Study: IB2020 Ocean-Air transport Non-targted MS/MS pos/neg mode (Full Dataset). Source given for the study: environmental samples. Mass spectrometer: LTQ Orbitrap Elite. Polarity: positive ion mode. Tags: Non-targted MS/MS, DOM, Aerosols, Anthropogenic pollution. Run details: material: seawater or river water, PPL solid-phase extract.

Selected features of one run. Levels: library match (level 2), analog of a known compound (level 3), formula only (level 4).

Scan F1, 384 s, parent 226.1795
strong (>30%): 180.1739 [C12H22N+] 226.1791 [C13H24NO2+ (precursor)]
medium (5-30%): 81.0693 [C6H9+] 83.0849 [C6H11+] 95.0849 [C7H11+] 107.0849 [C8H11+] 163.1474 [C12H19+] 173.1317 [C13H17+] 181.1579 [C12H21O+] 198.1844 [C12H24NO+] 208.1686 [C13H22NO+]
weak (<5%): 97.0641 [C6H9O+] 97.1005 [C7H13+] 111.0798 [C7H11O+] 114.0906 [C6H12NO+] 121.1005 [C9H13+] 124.1114 [C8H14N+] 128.1063 [C7H14NO+] 138.1271 [C9H16N+] 190.1581 [C13H20N+] 191.1422 [C13H19O+] 209.1529 [C13H21O2+]
Annotation?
Composition C13H24NO2+; not identified further. (p = 0.99)

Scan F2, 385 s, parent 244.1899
strong (>30%): 226.1788 [C13H24NO2+]
medium (5-30%): 163.1470 [C12H19+] 180.1736 [C12H22N+] 181.1576 [C12H21O+] 198.1840 [C12H24NO+] 208.1681 [C13H22NO+]
weak (<5%): 173.1313 227.1631
Best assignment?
C13H26NO3+; most likely C13H25NO3 as [M+H]+. No structure assigned. Class: Fatty Acyls. (p = 0.96).
Candidates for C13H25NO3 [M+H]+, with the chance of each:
  0.21 13-amino-13-oxotridecanoic acid, NC(=O)CCCCCCCCCCCC(=O)O (in silico)
  0.79 none of these

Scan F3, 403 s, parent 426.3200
strong (>30%): 426.3191 [C24H44NO5+ (precursor)]
medium (5-30%): 137.0953 [C9H13O+] 254.2100 [C15H28NO2+] 348.2875 [C22H38NO2+] 366.2982 [C22H40NO3+] 372.2870 [C24H38NO2+] 390.2980 [C24H40NO3+] 408.3083 [C24H42NO4+]
weak (<5%): 88.0385 [C3H6NO2+] 95.0848 [C7H11+] 107.0851 [C8H11+] 109.1007 [C8H13+] 121.1007 [C9H13+] 123.1161 [C9H15+] 155.1056 [C9H15O2+] 163.1109 [C11H15O+] 170.1167 [C9H16NO2+] 266.2103 [C16H28NO2+] 292.2275 330.2771 [C22H36NO+] 346.3080 [C23H40NO+] 364.3181 [C23H42NO2+]
What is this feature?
C24H44NO5+; most likely C24H43NO5 as [M+H]+. No structure assigned. (p = 0.75)

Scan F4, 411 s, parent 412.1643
strong (>30%): 278.1274 [C17H16N3O+ from *Nc1ncc(-c2ccc(O)cc2)nc1Cc1ccccc1] 412.1636 [C25H22N3O3+ (precursor)]
medium (5-30%): 107.0485 [C7H7O+ hydroxybenzyl] 279.1313 288.1118 [C18H14N3O+]
weak (<5%): 91.0536 [C7H7+ benzyl/tropylium] 261.1010 [C17H13N2O+ from *c1ncc(-c2ccc(O)cc2)nc1Cc1ccccc1] 289.1150 394.1531 [C25H20N3O2+]
Which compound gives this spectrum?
Coelenteramide, C25H21N3O3, [M+H]+, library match (level 2). SMILES O=C(Cc1ccc(O)cc1)Nc1ncc(-c2ccc(O)cc2)nc1Cc1ccccc1 No standard was run, so an isomer is possible.

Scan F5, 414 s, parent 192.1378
strong (>30%): 192.1370 [C12H18NO+ (precursor)]
medium (5-30%): 119.0483 [C8H7O+]
weak (<5%): 100.0749 [C5H10NO+]
Annotation?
Composition C12H18NO+; not identified further. Class: Benzene and substituted derivatives. (p = 1.00)

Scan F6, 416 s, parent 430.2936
strong (>30%): 96.0799 [C6H10N+] 112.0748 [C6H10NO+] 430.2924 [C26H40NO4+ (precursor)]
medium (5-30%): 81.0327 [C5H5O+] 93.0687 [C7H9+] 95.0484 [C6H7O+] 107.0844 [C8H11+] 109.0640 [C7H9O+] 109.1005 [C8H13+] 121.0638 [C8H9O+] 121.1002 [C9H13+] 124.0749 [C7H10NO+] 126.0901 [C7H12NO+] 133.0997 [C10H13+] 135.0797 [C9H11O+] 135.1157 [C10H15+] 142.0848 [C7H12NO2+] 147.1165 [C11H15+] 394.2703 [C26H36NO2+] 412.2822 [C26H38NO3+]
weak (<5%): 97.0637 [C6H9O+] 192.0996
Identity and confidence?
Composition C26H40NO4+; not identified further. (p = 1.00)

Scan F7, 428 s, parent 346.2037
strong (>30%): 176.0729 [C7H14NO2S+] 194.0834 [C7H16NO3S+] 298.1995 [C16H28NO4+]
medium (5-30%): 110.0592 [C6H8NO+] 128.0698 [C6H10NO2+] 135.1159 [C10H15+] 158.0624 [C7H12NOS+] 159.0465 [C7H11O2S+] 215.1264 [C11H19O4+] 328.1920 [C17H30NO3S+] 346.2023 [C17H32NO4S+ (precursor)]
weak (<5%): 153.1264 177.0764 195.0866 280.1892 299.2029
Which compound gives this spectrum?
Ion formula probably C17H32NO4S+. (p = 0.87)

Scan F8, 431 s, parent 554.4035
strong (>30%): 312.2154 [C17H30NO4+] 536.3917 [C31H54NO6+] 554.4021 [C31H56NO7+ (precursor)]
medium (5-30%): 156.1011 [C8H14NO2+] 284.2207 [C16H30NO3+] 294.2048 [C17H28NO3+] 313.2190 444.3453 [C28H46NO3+] 462.3556 [C28H48NO4+] 480.3659 [C28H50NO5+] 500.3712 [C31H50NO4+] 518.3812 [C31H52NO5+] 519.3844 537.3951
weak (<5%): 238.1793 [C14H24NO2+] 240.1583 [C13H22NO3+] 266.2101 [C16H28NO2+] 324.2515 [C19H34NO3+] 445.3483 463.3589 481.3697 501.3729
What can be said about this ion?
C31H56NO7+; most likely C31H55NO7 as [M+H]+. No structure assigned. (p = 0.75)

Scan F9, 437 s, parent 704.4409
strong (>30%): 229.1419 [C12H21O4+]
medium (5-30%): 89.0589 [C4H9O2+] 133.0849 [C6H13O3+] 230.1452
weak (<5%): 125.0952 215.1263 [C11H19O4+] 259.1516 303.1780
Identity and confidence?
C32H66NO15+; most likely C32H62O15 as [M+NH4]+. No structure assigned. Class: Fatty Acyls. (p = 0.99).
Candidates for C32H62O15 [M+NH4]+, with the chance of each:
  0.16 COC(=O)CCCCCCCC(=O)OCCOCCOCCOCCOCCOCCOCCOCCOCCOCCOCCO (in silico)
  0.84 none of these

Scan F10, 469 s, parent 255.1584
strong (>30%): 181.0849 [C10H13O3+] 199.0954 [C10H15O4+]
medium (5-30%): 143.0330 [C6H7O4+] 237.1472 [C14H21O3+] 255.1560 [C14H23O4+ (precursor)]
weak (<5%): 57.0694 [C4H9+] 125.0225 153.0903 167.1420 209.1526
Identity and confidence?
Composition C14H23O4+; not identified further. (p = 0.99)

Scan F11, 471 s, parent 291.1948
strong (>30%): 291.1942 [C18H27O3+ (precursor)]
medium (5-30%): 121.1005 [C9H13+] 135.1161 [C10H15+] 149.0952 [C10H13O+] 231.1369 [C15H19O2+] 245.1890 [C17H25O+] 255.1728 [C18H23O+] 273.1836 [C18H25O2+]
weak (<5%): 93.0691 [C7H9+] 95.0849 [C7H11+] 107.0851 [C8H11+] 137.0955 [C9H13O+] 145.1000 [C11H13+] 159.1153 [C12H15+] 161.0950 [C11H13O+] 163.1106 [C11H15O+] 175.1110 [C12H15O+] 189.1269 [C13H17O+] 227.1786 [C17H23+] 245.1530 [C16H21O2+] 263.1999 [C17H27O2+] 273.1437
What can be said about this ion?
Composition C18H27O3+; not identified further. (p = 1.00)

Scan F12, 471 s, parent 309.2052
strong (>30%): 255.1738 [C18H23O+] 273.1834 [C18H25O2+] 291.1952
medium (5-30%): 95.0846 [C7H11+] 105.0691 [C8H9+] 107.0846 [C8H11+] 133.1005 [C10H13+] 147.1155 [C11H15+] 159.1159 [C12H15+] 161.0948 [C11H13O+] 171.1155 175.1104 [C12H15O+] 187.1100 193.1214 [C12H17O2+] 195.1364 [C12H19O2+] 207.1356 237.1615 [C18H21+] 263.1407 263.1995 [C17H27O2+] 267.1352 291.1358 309.2073 [C18H29O4+ (precursor)]
Identity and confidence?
Composition C18H29O4+; not identified further. (p = 0.99)

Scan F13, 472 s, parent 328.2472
strong (>30%): 158.1167 [C8H16NO2+] 176.1272 [C8H18NO3+]
medium (5-30%): 140.1062 [C8H14NO+] 159.1201 310.2362 [C18H32NO3+] 328.2466 [C18H34NO4+ (precursor)]
weak (<5%): 123.0798 [C8H11O+] 135.1161 [C10H15+] 141.0903 177.1306
Best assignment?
[M+H]+ of C18H33NO4; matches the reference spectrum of CC(C)CC1NC(=O)CCCCCCCC(C)OC(=O)CC1O.

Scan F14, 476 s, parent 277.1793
strong (>30%): 277.1769 [C17H25O3+ (precursor)]
medium (5-30%): 235.1680 [C15H23O2+]
weak (<5%): 135.1166 [C10H15+] 151.1116 [C10H15O+] 161.0959 [C11H13O+] 179.1064 [C11H15O2+] 189.1268 [C13H17O+] 199.1116 203.1064 [C13H15O2+] 203.1426 [C14H19O+] 213.1633 [C16H21+] 217.1206 [C14H17O2+] 217.1588 231.1357 [C15H19O2+] 231.1731 [C16H23O+] 235.1112 235.1326 241.1208 249.1277 259.1309 259.1683 [C17H23O2+] 259.2056
Best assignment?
Composition C17H25O3+; not identified further. (p = 0.99)

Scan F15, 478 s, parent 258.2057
strong (>30%): 226.1789 [C13H24NO2+]
medium (5-30%): 163.1472 [C12H19+] 173.1315 [C13H17+] 180.1737 [C12H22N+] 181.1577 [C12H21O+] 198.1841 [C12H24NO+] 208.1680 [C13H22NO+] 214.0402 238.0403
weak (<5%): 81.0692 95.0847 97.1000 190.0403 191.1422 213.1839 222.0449 227.1633 228.0557 240.1428 242.0350 243.1144 255.0198
What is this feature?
C14H28NO3+; most likely C14H27NO3 as [M+H]+. No structure assigned. Class: Fatty Acyls. (p = 0.97).
Candidates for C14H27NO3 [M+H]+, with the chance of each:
  0.08 COC(=O)CCCCCCCCCCCC(N)=O (in silico)
  0.03 14-amino-14-oxotetradecanoic acid, NC(=O)CCCCCCCCCCCCC(=O)O (in silico)
  0.89 none of these

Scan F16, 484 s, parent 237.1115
strong (>30%): 209.1162 [C12H17O3+] 237.1109 [C13H17O4+ (precursor)]
medium (5-30%): 111.0434 [C6H7O2+] 153.0538 [C8H9O3+] 181.0487 [C9H9O4+] 191.1058 [C12H15O2+] 219.1005 [C13H15O3+]
weak (<5%): 111.0797 163.0382 181.1214 195.1007
What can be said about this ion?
Composition C13H17O4+; not identified further. (p = 0.99)

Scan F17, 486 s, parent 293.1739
strong (>30%): 209.1162 [C12H17O3+] 237.1109 [C13H17O4+]
medium (5-30%): 181.0487 [C9H9O4+] 219.1003 [C13H15O3+] 265.1783 [C16H25O3+]
weak (<5%): 153.0538 [C8H9O3+] 167.1055 191.1056 [C12H15O2+] 195.1016 233.1491 247.1674 275.1627 275.1987
What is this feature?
C17H25O4+; most likely C17H24O4 as [M+H]+. No structure assigned. (p = 0.81)

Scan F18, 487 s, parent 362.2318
strong (>30%): 192.1010 [C11H14NO2+] 210.1114 [C11H16NO3+]
medium (5-30%): 174.0905 [C11H12NO+] 175.0745 [C11H11O2+] 344.2205 [C21H30NO3+] 362.2346 [C21H32NO4+ (precursor)]
weak (<5%): 88.0387 105.0691 129.0692 135.1160
What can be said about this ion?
C21H32NO4+; most likely C21H31NO4 as [M+H]+. No structure assigned. (p = 0.72)

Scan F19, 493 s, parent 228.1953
strong (>30%): 95.0848 [C7H11+] 109.1005 [C8H13+] 175.1472 [C13H19+] 193.1577 [C13H21O+] 210.1842 [C13H24NO+] 228.1947 [C13H26NO2+ (precursor)]
medium (5-30%): 69.0694 [C5H9+] 81.0693 [C6H9+] 83.0849 [C6H11+] 97.0642 [C6H9O+] 97.1004 [C7H13+] 111.0797 [C7H11O+] 119.0848 [C9H11+] 123.1161 [C9H15+] 127.0747 [C7H11O2+] 133.1004 [C10H13+] 135.1159 [C10H15+] 137.0953 147.1160 [C11H15+] 149.1317 [C11H17+] 151.1472 [C11H19+] 211.1682 [C13H23O2+]
What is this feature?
Composition C13H26NO2+; not identified further. Class: Fatty Acyls. (p = 1.00)

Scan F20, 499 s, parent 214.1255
strong (>30%): 101.9999 [C3H4NOS+] 214.1245 [C11H20NOS+ (precursor)]
medium (5-30%): 71.0849 [C5H11+ from *CCCCC]
weak (<5%): 57.0694
Best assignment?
C11H19NOS, seen as [M+H]+; assigned to Octhilinone, CCCCCCCCn1sccc1=O. (p = 0.97).
Candidates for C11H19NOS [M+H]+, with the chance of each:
  0.97 Octhilinone, CCCCCCCCn1sccc1=O
  0.03 none of these

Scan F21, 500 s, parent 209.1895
strong (>30%): 209.1887 [C14H25O+ (precursor)]
medium (5-30%): 135.1159 [C10H15+] 153.1264 [C10H17O+] 191.1055
weak (<5%): 83.0848 [C6H11+] 85.1007 [C6H13+] 95.0847 [C7H11+] 107.0846 [C8H11+] 109.1004 [C8H13+] 111.0432 121.1002 [C9H13+] 125.0591 125.0952 [C8H13O+] 135.0795 149.1313 [C11H17+] 153.0538 163.1105 167.1417 [C11H19O+] 181.1000 181.1210 191.1781 [C14H23+] 194.1077
Best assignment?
Composition C14H25O+; not identified further. Class: Organooxygen compounds. (p = 1.00).
Candidates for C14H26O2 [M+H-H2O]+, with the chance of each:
  0.20 2,4,7,9-Tetramethyl-5-decyne-4,7-diol, CC(C)CC(C)(O)C#CC(C)(O)CC(C)C
  0.80 none of these

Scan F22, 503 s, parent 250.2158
strong (>30%): 208.2047 [C14H26N+] 250.2148 [C16H28NO+ (precursor)]
medium (5-30%): 135.1159 [C10H15+] 138.0904 [C8H12NO+] 191.1782 [C14H23+] 209.1887 [C14H25O+]
weak (<5%): 107.0847 121.1004 149.1317 152.1421 [C10H18N+] 194.1527 [C12H20NO+]
Best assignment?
Composition C16H28NO+; not identified further. (p = 0.99)

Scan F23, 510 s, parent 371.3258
strong (>30%): 268.2620 [C17H34NO+]
medium (5-30%): 89.0590 133.0851
What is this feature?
Composition C21H43N2O3+; not identified further. (p = 0.98)

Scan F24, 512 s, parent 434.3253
strong (>30%): 112.1112 [C7H14N+] 416.3136 [C26H42NO3+] 434.3238 [C26H44NO4+ (precursor)]
weak (<5%): 177.1260 [C12H17O+] 266.2097 270.3077 398.3000 431.9950
Annotation?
Composition C26H44NO4+; not identified further. Class: Steroids and steroid derivatives. (p = 1.00)

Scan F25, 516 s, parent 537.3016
strong (>30%): 519.2896 [C27H44NaO8+] 537.3005 [C27H46NaO9+ (precursor)]
medium (5-30%): 321.2015 [C17H30NaO4+] 393.1859 [C19H30NaO7+] 447.2689 [C24H40NaO6+] 520.2930
weak (<5%): 303.1907 309.1284 322.2042 394.1884 429.2589 [C24H38NaO5+] 433.2169
Best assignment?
C27H46NaO9+; most likely C27H46O9 as [M+Na]+. No structure assigned. (p = 0.95)
